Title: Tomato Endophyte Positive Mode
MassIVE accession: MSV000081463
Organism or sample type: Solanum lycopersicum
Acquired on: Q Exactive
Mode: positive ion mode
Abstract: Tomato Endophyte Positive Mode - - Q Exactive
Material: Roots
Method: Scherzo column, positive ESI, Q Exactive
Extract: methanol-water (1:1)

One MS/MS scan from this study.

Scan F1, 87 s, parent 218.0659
strong (>30%): 154.050 [C7H8NO3+ loss of CH2O2 + H2O] 172.060 [C7H10NO4+ loss of CH2O2] 200.055 [C8H10NO5+ loss of H2O] 218.066 [precursor]
medium (5-30%): 74.060 [C3H8NO+ loss of C5H4O5] 98.060 [C5H8NO+ loss of C3H4O5] 99.008 [C4H3O3+ loss of C4H9NO3] 102.055 [C4H8NO2+ loss of C4H4O4] 124.039 [C6H6NO2+ loss of C2H6O4] 126.055 [C6H8NO2+ loss of C2H4O4] 136.039 [C7H6NO2+ loss of CH6O4] 158.081 182.045 [C8H8NO4+ loss of 2 H2O] 208.013
Annotation: The ion is C8H12NO6+. Likely class: Carboxylic acids and derivatives. Estimated probability 1.00.
